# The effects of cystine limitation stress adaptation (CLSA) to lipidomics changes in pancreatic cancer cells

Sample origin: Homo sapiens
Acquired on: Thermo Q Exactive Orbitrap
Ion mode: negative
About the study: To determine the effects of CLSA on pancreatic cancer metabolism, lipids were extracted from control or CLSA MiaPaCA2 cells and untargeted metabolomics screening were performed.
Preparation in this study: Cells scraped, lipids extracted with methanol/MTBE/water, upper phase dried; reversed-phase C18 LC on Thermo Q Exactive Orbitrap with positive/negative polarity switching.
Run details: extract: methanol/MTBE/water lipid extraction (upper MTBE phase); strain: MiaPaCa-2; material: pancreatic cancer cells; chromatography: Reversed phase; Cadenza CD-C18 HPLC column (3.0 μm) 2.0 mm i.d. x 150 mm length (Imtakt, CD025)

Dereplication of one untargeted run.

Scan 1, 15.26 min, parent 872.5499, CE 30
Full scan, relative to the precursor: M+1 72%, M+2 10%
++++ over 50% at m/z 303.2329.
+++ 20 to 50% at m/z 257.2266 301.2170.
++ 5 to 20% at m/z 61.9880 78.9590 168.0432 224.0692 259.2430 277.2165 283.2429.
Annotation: C49H79NO10P-; most likely C48H78NO8P as [M+HCOO]-. No structure assigned. Class: Glycerophospholipids. Confidence 0.93.
Peak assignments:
- 78.9590: O3P-
- 168.0432: C4H11NO4P-
- 224.0692: C7H15NO5P-
- 257.2266: C19H29-
- 259.2430: C19H31-
- 277.2165: C18H29O2-
- 283.2429: C21H31-
- 301.2170: C20H29O2-
- 303.2329: C20H31O2-

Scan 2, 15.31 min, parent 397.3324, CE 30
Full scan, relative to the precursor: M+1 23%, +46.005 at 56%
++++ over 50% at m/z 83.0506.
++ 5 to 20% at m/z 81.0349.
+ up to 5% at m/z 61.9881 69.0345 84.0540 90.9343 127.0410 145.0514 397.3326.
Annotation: C24H45O4-; most likely C24H46O4 as [M-H]-. No structure assigned. Confidence 0.97.
Structure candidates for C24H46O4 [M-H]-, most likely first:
- 6-octadecoxy-6-oxohexanoic acid, CCCCCCCCCCCCCCCCCCOC(=O)CCCCC(=O)O, p=0.07
- 6-(16-methylheptadecoxy)-6-oxohexanoic acid, CC(C)CCCCCCCCCCCCCCCOC(=O)CCCCC(=O)O, p=0.06
- 6-(2-heptylundecoxy)-6-oxohexanoic acid, CCCCCCCCCC(CCCCCCC)COC(=O)CCCCC(=O)O, p=0.04
- CC(CCC(COC(=O)CCCCC(=O)O)C(C)CC(C)(C)C)CC(C)(C)C, p=0.04
- none of these, p=0.79
Peak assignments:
- 81.0349: C5H5O-
- 83.0506: C5H7O-
- 397.3326: C24H45O4- precursor

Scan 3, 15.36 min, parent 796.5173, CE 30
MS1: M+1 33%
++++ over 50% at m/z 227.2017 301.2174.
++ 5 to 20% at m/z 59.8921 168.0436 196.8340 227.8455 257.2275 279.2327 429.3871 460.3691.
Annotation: C43H75NO10P-; most likely C42H74NO8P as [M+HCOO]-. No structure assigned. Confidence 0.94.
Peak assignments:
- 168.0436: C4H11NO4P-
- 227.2017: C14H27O2-
- 257.2275: C19H29-
- 279.2327: C18H31O2-
- 301.2174: C20H29O2-

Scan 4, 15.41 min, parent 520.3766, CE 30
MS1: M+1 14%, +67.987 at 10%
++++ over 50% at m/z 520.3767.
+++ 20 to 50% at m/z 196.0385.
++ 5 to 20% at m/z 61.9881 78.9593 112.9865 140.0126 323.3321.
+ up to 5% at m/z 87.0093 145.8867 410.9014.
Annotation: The ion is C27H55NO6P-. Class: Glycerophospholipids. Confidence 0.99.
Peak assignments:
- 78.9593: O3P-
- 87.0093: C3H3O3-
- 140.0126: C2H7NO4P-
- 196.0385: C5H11NO5P-
- 323.3321: C22H43O-
- 520.3767: C27H55NO6P- precursor

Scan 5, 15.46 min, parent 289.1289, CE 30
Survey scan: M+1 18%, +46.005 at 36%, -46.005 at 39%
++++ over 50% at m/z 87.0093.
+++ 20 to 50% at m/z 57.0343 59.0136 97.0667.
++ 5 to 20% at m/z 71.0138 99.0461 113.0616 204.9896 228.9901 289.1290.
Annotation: Ion formula probably C13H21O7-. Confidence 0.72.
Peak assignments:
- 57.0343: C3H5O-
- 59.0136: C2H3O2-
- 71.0138: C3H3O2-
- 87.0093: C3H3O3-
- 97.0667: C6H9O-
- 99.0461: C5H7O2-
- 113.0616: C6H9O2-
- 289.1290: C13H21O7- precursor

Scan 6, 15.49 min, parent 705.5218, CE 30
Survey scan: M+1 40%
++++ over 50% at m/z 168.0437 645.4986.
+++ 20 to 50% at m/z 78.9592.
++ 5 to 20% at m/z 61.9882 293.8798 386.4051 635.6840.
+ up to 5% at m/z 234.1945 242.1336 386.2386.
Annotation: SM 31:1;O2, C36H73N2O6P, [M+HCOO]-; sphingomyelin by its class-specific fragments. Only the total of carbons and double bonds is known.
Peak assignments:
- 78.9592: O3P-
- 168.0437: C4H11NO4P-
- 645.4986: C35H70N2O6P- (C2H4O2 lost)

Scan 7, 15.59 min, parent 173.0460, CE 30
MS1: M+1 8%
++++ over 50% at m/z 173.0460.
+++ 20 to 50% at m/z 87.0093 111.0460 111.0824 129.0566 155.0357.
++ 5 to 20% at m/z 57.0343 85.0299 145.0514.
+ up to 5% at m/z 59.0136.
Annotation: The ion is C7H9O5-. Confidence 0.91.
Peak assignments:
- 57.0343: C3H5O-
- 59.0136: C2H3O2-
- 85.0299: C4H5O2- (C3H4O3 lost)
- 87.0093: C3H3O3- (C4H6O2 lost)
- 111.0460: C6H7O2- (CH2O3 lost)
- 129.0566: C6H9O3- (CO2 lost)
- 145.0514: C6H9O4- (CO lost)
- 155.0357: C7H7O4- (H2O lost)
- 173.0460: C7H9O5- precursor

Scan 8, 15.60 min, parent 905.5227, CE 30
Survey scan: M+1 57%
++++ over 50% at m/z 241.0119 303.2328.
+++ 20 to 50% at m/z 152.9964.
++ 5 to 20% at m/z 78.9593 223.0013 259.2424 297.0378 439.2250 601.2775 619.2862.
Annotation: Head-group and chain ions give phosphatidylinositol: PI 20:4_20:4, C49H79O13P, [M-H]-.
Peak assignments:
- 78.9593: O3P-
- 152.9964: C3H6O5P-
- 223.0013: C6H8O7P-
- 241.0119: C6H10O8P-
- 259.2424: C19H31-
- 297.0378: C9H14O9P-
- 303.2328: C20H31O2-
- 439.2250: C23H36O6P-
- 601.2775: C29H46O11P-

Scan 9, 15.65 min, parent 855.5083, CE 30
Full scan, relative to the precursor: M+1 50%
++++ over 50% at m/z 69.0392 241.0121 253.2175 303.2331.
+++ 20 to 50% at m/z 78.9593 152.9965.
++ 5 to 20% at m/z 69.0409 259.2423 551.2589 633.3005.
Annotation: C45H76O13P-; most likely C45H77O13P as [M-H]-. No structure assigned. Class: Glycerophospholipids. Confidence 0.96.
Peak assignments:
- 78.9593: O3P-
- 152.9965: C3H6O5P-
- 241.0121: C6H10O8P-
- 253.2175: C16H29O2-
- 259.2423: C19H31-
- 303.2331: C20H31O2-

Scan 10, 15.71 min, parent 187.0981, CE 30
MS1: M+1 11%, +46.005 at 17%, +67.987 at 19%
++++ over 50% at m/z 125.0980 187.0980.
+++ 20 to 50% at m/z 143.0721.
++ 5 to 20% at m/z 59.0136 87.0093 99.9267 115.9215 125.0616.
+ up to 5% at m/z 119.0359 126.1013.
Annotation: C9H15O4-; most likely C9H16O4 as [M-H]-. No structure assigned. Confidence 0.89.
Structure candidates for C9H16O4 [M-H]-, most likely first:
- Azelaic acid, O=C(O)CCCCCCCC(=O)O, p=0.17
- Aspinonene, CC(O)C=CC(O)(CO)C1OC1C, p=0.04
- none of these, p=0.79
Peak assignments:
- 59.0136: C2H3O2-
- 87.0093: C3H3O3-
- 119.0359: C4H7O4- (C5H8 lost)
- 125.0616: C7H9O2- (C2H6O2 lost)
- 125.0980: C8H13O- (CH2O3 lost)
- 143.0721: C7H11O3- (C2H4O lost)
- 187.0980: C9H15O4- precursor

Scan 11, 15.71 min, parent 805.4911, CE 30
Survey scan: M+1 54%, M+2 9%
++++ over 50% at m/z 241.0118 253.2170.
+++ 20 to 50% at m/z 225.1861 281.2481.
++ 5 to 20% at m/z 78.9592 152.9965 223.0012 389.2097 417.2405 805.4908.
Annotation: Fragments are those of a phosphatidylinositol. Mass fits PI 16:1_16:1, C41H75O13P, as [M-H]-. Double-bond positions are not determined.
Peak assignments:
- 78.9592: O3P-
- 152.9965: C3H6O5P-
- 223.0012: C6H8O7P-
- 225.1861: C14H25O2-
- 241.0118: C6H10O8P-
- 253.2170: C16H29O2-
- 281.2481: C18H33O2-
- 389.2097: C19H34O6P-
- 417.2405: C21H38O6P-
- 805.4908: C41H74O13P- precursor

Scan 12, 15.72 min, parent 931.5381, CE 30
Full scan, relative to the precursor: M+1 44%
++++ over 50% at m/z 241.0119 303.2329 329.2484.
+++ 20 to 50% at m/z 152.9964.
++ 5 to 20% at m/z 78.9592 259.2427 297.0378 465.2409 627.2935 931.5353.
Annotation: PI 20:4_22:5, C51H81O13P, [M-H]-; phosphatidylinositol by its class-specific fragments. Chain lengths come from the fragments; sn-positions and double-bond positions are open.
Peak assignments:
- 78.9592: O3P-
- 152.9964: C3H6O5P-
- 241.0119: C6H10O8P-
- 259.2427: C19H31-
- 297.0378: C9H14O9P-
- 303.2329: C20H31O2-
- 329.2484: C22H33O2-
- 465.2409: C25H38O6P-
- 627.2935: C31H48O11P-
- 931.5353: C51H80O13P- precursor

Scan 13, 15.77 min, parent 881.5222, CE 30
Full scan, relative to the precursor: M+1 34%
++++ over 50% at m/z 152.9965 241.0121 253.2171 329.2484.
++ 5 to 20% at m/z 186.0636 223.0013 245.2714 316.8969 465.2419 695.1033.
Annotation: Lipid: PI 16:1_22:5 (C47H79O13P, [M-H]-). Chain lengths come from the fragments; sn-positions and double-bond positions are open.
Peak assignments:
- 152.9965: C3H6O5P-
- 223.0013: C6H8O7P-
- 241.0121: C6H10O8P-
- 253.2171: C16H29O2-
- 329.2484: C22H33O2-

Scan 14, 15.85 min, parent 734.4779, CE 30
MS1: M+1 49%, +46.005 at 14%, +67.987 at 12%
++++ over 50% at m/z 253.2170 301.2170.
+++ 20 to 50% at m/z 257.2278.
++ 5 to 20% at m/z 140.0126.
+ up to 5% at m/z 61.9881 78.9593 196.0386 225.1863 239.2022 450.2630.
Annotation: Head-group and chain ions give phosphatidylethanolamine: PE 16:1_20:5, C41H70NO8P, [M-H]-. Chain lengths come from the fragments; sn-positions and double-bond positions are open.
Peak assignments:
- 78.9593: O3P-
- 140.0126: C2H7NO4P-
- 196.0386: C5H11NO5P-
- 225.1863: C14H25O2-
- 253.2170: C16H29O2-
- 257.2278: C19H29-
- 301.2170: C20H29O2-
- 450.2630: C21H41NO7P-

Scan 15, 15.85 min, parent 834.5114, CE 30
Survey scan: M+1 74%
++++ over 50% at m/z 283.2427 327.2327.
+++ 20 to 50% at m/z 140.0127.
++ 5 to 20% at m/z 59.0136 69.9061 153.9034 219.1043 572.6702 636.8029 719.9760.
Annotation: Fragments are those of a phosphatidylethanolamine. Mass fits PE 22:6_22:6, C49H74NO8P, as [M-H]-. Double-bond positions are not determined.
Peak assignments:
- 59.0136: C2H3O2-
- 140.0127: C2H7NO4P-
- 283.2427: C21H31-
- 327.2327: C22H31O2-

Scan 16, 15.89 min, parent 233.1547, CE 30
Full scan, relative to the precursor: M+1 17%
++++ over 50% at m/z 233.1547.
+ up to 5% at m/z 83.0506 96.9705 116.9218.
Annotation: The ion is C15H21O2-. Confidence 0.96.
Peak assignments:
- 83.0506: C5H7O-
- 233.1547: C15H21O2- precursor

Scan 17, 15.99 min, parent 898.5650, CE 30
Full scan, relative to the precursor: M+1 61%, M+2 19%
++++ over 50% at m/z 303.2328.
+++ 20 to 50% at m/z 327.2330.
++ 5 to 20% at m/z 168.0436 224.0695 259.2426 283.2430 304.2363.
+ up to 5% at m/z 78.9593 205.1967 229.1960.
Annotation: C51H81NO10P-; most likely C50H80NO8P as [M+HCOO]-. No structure assigned. Confidence 0.94.
Peak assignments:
- 168.0436: C4H11NO4P-
- 224.0695: C7H15NO5P-
- 259.2426: C19H31-
- 283.2430: C21H31-
- 303.2328: C20H31O2-
- 327.2330: C22H31O2-

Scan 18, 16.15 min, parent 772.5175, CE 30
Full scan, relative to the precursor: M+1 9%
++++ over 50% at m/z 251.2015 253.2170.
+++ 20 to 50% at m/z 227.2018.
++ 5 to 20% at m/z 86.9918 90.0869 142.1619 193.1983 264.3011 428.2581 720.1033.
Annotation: C41H75NO10P-; most likely C40H74NO8P as [M+HCOO]-. No structure assigned. Class: Glycerophospholipids. Confidence 0.95.
Peak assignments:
- 227.2018: C14H27O2-
- 251.2015: C16H27O2-
- 253.2170: C16H29O2-
- 428.2581: C22H39NO5P-

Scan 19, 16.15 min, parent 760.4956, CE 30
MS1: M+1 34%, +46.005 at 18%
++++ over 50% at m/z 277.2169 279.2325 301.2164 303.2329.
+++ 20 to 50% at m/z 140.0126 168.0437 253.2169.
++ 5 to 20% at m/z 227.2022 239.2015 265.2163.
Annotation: phosphatidylethanolamine; PE 38:7; C43H72NO8P; [M-H]-.
Peak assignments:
- 140.0126: C2H7NO4P-
- 168.0437: C4H11NO4P-
- 227.2022: C14H27O2-
- 239.2015: C15H27O2-
- 253.2169: C16H29O2-
- 265.2163: C17H29O2-
- 277.2169: C18H29O2-
- 279.2325: C18H31O2-
- 301.2164: C20H29O2-
- 303.2329: C20H31O2-

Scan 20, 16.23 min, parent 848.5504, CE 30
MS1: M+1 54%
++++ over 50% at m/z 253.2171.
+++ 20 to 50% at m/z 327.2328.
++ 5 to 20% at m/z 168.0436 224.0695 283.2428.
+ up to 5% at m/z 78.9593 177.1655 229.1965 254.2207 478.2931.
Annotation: C47H79NO10P-; most likely C46H78NO8P as [M+HCOO]-. No structure assigned. Class: Glycerophospholipids. Confidence 0.95.
Peak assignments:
- 168.0436: C4H11NO4P-
- 224.0695: C7H15NO5P-
- 253.2171: C16H29O2-
- 283.2428: C21H31-
- 327.2328: C22H31O2-
- 478.2931: C23H45NO7P-
